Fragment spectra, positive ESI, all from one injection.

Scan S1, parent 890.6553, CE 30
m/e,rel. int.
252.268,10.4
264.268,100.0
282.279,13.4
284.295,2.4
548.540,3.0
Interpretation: Ion C48H92NO13+, likely [M+H]+ of C48H91NO13; structure open. Eluted at 20.4 min.
Peaks: 252.268 = C17H34N+; 264.268 = C18H34N+; 282.279 = C18H36NO+

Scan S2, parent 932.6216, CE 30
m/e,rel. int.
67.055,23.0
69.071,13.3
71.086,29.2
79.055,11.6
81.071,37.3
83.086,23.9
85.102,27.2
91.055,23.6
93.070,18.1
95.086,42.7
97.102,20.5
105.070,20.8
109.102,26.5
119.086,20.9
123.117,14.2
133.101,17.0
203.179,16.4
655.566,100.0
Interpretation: [M+NH4]+ of PI 40:4, C49H87O13P (rule-based lipid annotation). Sum composition; the individual chains are not resolved. Eluted at 20.3 min.
Peaks: 67.055 = C5H7+; 69.071 = C5H9+; 71.086 = C5H11+; 79.055 = C6H7+; 81.071 = C6H9+; 83.086 = C6H11+; 85.102 = C6H13+; 91.055 = C7H7+; 93.070 = C7H9+; 95.086 = C7H11+; 97.102 = C7H13+; 105.070 = C8H9+; 109.102 = C8H13+; 119.086 = C9H11+; 123.117 = C9H15+; 133.101 = C10H13+; 203.179 = C15H23+; 655.566 = C43H75O4+

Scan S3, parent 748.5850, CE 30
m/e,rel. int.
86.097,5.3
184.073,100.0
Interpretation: phosphatidylcholine; PC 33:0; C41H82NO8P; [M+H]+. Eluted at 20.4 min.
Peaks: 86.097 = C5H12N+; 184.073 = C5H15NO4P+

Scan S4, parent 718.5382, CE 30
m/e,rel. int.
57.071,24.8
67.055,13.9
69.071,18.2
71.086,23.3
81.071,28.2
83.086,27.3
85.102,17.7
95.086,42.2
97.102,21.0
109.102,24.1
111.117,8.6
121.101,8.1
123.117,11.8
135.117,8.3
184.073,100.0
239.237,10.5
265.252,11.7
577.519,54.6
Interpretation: Ion formula C39H77NO8P+; adduct and structure open. Likely class: Glycerophospholipids. Eluted at 20.4 min.
Peaks: 57.071 = C4H9+; 67.055 = C5H7+; 69.071 = C5H9+; 71.086 = C5H11+; 81.071 = C6H9+; 83.086 = C6H11+; 85.102 = C6H13+; 95.086 = C7H11+; 97.102 = C7H13+; 109.102 = C8H13+; 111.117 = C8H15+; 121.101 = C9H13+; 123.117 = C9H15+; 135.117 = C10H15+; 184.073 = C5H15NO4P+; 239.237 = C16H31O+; 265.252 = C18H33O+; 577.519 = C37H69O4+

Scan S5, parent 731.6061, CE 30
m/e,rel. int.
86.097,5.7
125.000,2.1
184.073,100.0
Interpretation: Lipid: SM 36:1;O2 (C41H83N2O6P, [M+H]+). Eluted at 20.4 min.
Peaks: 86.097 = C5H12N+; 184.073 = C5H15NO4P+

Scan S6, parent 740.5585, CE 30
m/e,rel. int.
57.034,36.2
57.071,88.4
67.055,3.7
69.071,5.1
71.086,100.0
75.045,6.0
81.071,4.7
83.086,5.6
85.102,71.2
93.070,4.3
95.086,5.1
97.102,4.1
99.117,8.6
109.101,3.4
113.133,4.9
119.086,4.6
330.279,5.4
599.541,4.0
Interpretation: Lipid PC O-32:1 (C40H80NO7P, [M+Na]+); chains and positions are not fixed. Another ion of the same compound would help confirm this. Eluted at 20.3 min.
Peaks: 57.034 = C3H5O+; 57.071 = C4H9+; 69.071 = C5H9+; 71.086 = C5H11+; 75.045 = C3H7O2+; 81.071 = C6H9+; 83.086 = C6H11+; 85.102 = C6H13+; 93.070 = C7H9+; 95.086 = C7H11+; 97.102 = C7H13+; 99.117 = C7H15+; 113.133 = C8H17+; 119.086 = C9H11+; 330.279 = C22H36NO+

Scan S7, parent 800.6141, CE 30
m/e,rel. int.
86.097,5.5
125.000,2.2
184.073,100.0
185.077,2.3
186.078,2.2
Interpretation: Ion formula C45H87NO8P+; adduct and structure open. Likely class: Glycerophospholipids. Eluted at 20.5 min.
Peaks: 86.097 = C5H12N+; 184.073 = C5H15NO4P+

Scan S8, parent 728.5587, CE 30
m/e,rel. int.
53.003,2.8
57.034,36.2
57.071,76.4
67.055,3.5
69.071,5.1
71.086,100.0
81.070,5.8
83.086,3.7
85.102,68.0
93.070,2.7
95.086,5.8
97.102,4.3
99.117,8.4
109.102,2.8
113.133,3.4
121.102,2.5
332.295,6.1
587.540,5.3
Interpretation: Ion formula C41H79NO7P+; adduct and structure open. Eluted at 20.6 min.
Peaks: 57.034 = C3H5O+; 57.071 = C4H9+; 69.071 = C5H9+; 71.086 = C5H11+; 81.070 = C6H9+; 85.102 = C6H13+; 95.086 = C7H11+; 97.102 = C7H13+; 99.117 = C7H15+; 332.295 = C22H38NO+; 587.540 = C39H71O3+

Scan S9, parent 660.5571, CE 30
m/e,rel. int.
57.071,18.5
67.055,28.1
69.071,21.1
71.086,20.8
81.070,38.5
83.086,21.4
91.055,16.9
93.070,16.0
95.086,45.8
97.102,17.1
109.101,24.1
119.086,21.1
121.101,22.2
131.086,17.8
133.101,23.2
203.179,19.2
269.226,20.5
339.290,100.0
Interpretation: Ion C41H74NO5+, likely [M+NH4]+ of C41H70O5; structure open. Eluted at 20.5 min.
Peaks: 57.071 = C4H9+; 67.055 = C5H7+; 69.071 = C5H9+; 71.086 = C5H11+; 81.070 = C6H9+; 83.086 = C6H11+; 91.055 = C7H7+; 93.070 = C7H9+; 95.086 = C7H11+; 97.102 = C7H13+; 109.101 = C8H13+; 119.086 = C9H11+; 121.101 = C9H13+; 131.086 = C10H11+; 133.101 = C10H13+; 203.179 = C15H23+; 269.226 = C20H29+; 339.290 = C21H39O3+

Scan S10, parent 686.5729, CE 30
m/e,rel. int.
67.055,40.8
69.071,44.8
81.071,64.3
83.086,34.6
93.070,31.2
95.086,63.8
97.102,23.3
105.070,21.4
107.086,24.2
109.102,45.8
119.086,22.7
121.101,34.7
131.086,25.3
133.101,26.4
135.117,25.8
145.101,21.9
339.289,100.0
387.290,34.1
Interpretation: Tentative composition C43H76NO5+. Eluted at 20.6 min.
Peaks: 67.055 = C5H7+; 69.071 = C5H9+; 81.071 = C6H9+; 83.086 = C6H11+; 93.070 = C7H9+; 95.086 = C7H11+; 97.102 = C7H13+; 105.070 = C8H9+; 107.086 = C8H11+; 109.102 = C8H13+; 119.086 = C9H11+; 121.101 = C9H13+; 131.086 = C10H11+; 133.101 = C10H13+; 135.117 = C10H15+; 145.101 = C11H13+; 339.289 = C21H39O3+; 387.290 = C25H39O3+

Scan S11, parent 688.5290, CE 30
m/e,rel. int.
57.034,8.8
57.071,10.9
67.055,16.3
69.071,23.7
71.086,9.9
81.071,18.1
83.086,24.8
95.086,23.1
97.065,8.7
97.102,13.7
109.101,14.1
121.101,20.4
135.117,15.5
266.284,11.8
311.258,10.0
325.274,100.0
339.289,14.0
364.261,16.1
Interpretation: Ion C38H75NO7P+, likely [M+H]+ of C38H74NO7P; structure open. Likely class: Glycerophospholipids. Eluted at 20.6 min.
Peaks: 57.034 = C3H5O+; 57.071 = C4H9+; 67.055 = C5H7+; 69.071 = C5H9+; 71.086 = C5H11+; 81.071 = C6H9+; 83.086 = C6H11+; 95.086 = C7H11+; 97.065 = C6H9O+; 97.102 = C7H13+; 109.101 = C8H13+; 121.101 = C9H13+; 135.117 = C10H15+; 266.284 = C18H36N+; 311.258 = C19H35O3+; 325.274 = C20H37O3+; 339.289 = C21H39O3+; 364.261 = C18H39NO4P+

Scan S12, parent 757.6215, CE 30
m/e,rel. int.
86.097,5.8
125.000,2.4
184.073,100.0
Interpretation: [M+H]+ of SM 38:2;O2, C43H85N2O6P (rule-based lipid annotation). Only the total of carbons and double bonds is known. Eluted at 20.5 min.
Peaks: 86.097 = C5H12N+; 184.073 = C5H15NO4P+

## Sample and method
Sample origin: Homo sapiens
MS platform: Thermo Q Exactive Orbitrap
Strain: MiaPaCa-2
Material: pancreatic cancer cells
Extract: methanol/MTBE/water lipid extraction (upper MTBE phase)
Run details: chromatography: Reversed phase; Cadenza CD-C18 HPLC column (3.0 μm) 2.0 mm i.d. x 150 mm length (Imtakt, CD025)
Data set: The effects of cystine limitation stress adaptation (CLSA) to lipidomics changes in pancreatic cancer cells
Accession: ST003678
